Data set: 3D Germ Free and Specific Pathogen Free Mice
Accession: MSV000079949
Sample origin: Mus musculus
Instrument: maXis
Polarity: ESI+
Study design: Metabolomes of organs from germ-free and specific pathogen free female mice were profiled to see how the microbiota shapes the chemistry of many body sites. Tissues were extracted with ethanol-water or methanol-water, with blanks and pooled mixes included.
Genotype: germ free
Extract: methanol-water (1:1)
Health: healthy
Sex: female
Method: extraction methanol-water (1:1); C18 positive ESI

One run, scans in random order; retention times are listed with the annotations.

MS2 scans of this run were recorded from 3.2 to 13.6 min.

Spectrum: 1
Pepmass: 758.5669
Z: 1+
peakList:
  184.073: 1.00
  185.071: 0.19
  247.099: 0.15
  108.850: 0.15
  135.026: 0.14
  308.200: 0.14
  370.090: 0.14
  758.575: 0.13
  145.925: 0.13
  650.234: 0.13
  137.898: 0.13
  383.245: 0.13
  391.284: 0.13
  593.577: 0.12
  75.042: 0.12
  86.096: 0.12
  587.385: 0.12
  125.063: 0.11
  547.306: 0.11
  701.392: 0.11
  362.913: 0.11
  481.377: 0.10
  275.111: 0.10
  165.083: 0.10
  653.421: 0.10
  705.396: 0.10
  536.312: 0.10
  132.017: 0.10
phosphatidylcholine; PC 34:2; C42H80NO8P; [M+H]+. tR 8.0 min.
Fragment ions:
758.575 precursor
481.377 C28H51NO5+•
391.284 C24H39O4+
247.099 C17H13NO+•
86.096 C5H12N+

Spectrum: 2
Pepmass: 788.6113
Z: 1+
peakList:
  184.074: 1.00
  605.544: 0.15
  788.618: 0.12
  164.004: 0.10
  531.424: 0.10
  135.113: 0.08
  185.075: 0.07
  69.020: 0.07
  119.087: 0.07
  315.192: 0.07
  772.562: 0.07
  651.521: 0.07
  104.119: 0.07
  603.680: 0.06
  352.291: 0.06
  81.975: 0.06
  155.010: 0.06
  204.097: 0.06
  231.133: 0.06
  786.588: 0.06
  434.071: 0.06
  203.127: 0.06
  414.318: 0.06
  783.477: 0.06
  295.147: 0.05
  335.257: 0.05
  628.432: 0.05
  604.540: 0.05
Level 3: PC 36:1 | C44H86NO8P | [M+H]+. tR 8.8 min.
Fragment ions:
788.618 precursor
604.540 C35H75NO4P+
603.680 C43H87+
335.257 C21H35O3+
315.192 C13H32O6P+
203.127 C10H19O4+
155.010 C3H8O5P+

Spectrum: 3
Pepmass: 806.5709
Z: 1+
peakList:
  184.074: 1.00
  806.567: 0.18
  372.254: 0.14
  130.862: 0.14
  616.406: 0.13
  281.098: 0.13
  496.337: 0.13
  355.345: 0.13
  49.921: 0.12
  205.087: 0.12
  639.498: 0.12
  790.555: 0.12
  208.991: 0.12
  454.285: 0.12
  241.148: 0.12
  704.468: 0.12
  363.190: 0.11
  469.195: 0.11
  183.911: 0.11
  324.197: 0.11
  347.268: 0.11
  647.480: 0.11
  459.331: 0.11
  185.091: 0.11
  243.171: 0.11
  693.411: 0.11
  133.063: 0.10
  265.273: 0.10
phosphatidylcholine; PC 38:6; C46H80NO8P; [M+H]+. tR 8.0 min.
Fragment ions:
806.567 precursor
790.555 C46H79O8P+•
704.468 C40H67NO7P+
647.480 C39H68O5P+
496.337 C24H51NO7P+
454.285 C25H43O5P+•
372.254 C23H34NO3+
324.197 C21H26NO2+
205.087 C12H13O3+

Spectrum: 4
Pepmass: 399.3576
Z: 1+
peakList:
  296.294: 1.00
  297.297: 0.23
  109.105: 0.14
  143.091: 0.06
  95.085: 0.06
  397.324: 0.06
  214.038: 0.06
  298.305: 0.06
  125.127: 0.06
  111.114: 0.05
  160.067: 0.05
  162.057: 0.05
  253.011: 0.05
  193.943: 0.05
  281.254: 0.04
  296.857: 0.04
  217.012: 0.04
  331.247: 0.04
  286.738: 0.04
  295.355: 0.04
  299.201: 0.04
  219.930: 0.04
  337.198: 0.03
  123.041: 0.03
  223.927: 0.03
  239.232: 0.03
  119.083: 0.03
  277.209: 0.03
Likely formula C23H46N2O3 ([M+H]+, ion C23H47N2O3+). Likely class: Carboxylic acids and derivatives. Estimated probability 0.98. tR 6.7 min.
Structure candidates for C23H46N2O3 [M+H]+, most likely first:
pendecamaine, CCCCCCCCCCCCCCCC(=O)NCCC[N+](C)(C)CC(=O)[O-]: 50%
something else: 50%
Fragment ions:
296.294 C19H38NO+
95.085 C7H11+

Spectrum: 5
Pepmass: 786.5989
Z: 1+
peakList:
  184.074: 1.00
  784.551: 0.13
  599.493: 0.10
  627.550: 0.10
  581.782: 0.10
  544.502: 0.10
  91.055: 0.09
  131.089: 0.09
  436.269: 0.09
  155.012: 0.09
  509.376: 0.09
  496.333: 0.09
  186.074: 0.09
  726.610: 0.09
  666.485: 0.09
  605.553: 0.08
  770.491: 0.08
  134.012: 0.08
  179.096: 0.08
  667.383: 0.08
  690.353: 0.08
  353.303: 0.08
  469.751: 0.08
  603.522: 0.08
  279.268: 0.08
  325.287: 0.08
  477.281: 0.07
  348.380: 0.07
[M+H]+ of PC 36:2, C44H84NO8P (rule-based lipid annotation). tR 8.3 min.
Fragment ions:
509.376 C30H54O4P+
279.268 C19H35O+

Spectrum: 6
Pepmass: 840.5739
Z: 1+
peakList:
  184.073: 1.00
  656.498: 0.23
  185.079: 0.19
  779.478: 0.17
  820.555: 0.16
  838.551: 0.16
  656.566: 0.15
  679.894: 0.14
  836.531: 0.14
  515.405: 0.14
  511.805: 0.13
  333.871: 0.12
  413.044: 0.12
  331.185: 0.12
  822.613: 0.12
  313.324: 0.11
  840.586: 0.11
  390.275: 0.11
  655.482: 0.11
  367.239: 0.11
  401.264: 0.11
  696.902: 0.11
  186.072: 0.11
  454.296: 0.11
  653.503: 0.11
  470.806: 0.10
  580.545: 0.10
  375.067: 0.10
Ion formula C46H83NO10P+; adduct and structure open. Likely class: Glycerophospholipids. Estimated probability 0.92. tR 9.3 min.
Fragment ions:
580.545 C40H70NO+
454.296 C28H40NO4+
401.264 C18H42O7P+
390.275 C20H41NO4P+
367.239 C21H36O3P+

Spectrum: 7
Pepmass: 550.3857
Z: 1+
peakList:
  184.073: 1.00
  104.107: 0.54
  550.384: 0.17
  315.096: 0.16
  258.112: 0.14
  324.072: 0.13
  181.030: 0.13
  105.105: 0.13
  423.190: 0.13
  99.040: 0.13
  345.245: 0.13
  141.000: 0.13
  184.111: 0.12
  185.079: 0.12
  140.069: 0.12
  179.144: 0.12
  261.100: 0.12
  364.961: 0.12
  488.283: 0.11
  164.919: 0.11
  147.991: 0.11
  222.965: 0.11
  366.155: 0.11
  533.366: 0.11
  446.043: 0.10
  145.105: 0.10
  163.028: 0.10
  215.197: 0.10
Lipid: LPC 20:1 (C28H56NO7P, [M+H]+). tR 7.6 min.
Fragment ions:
550.384 precursor
184.111 C13H14N+
104.107 C5H14NO+
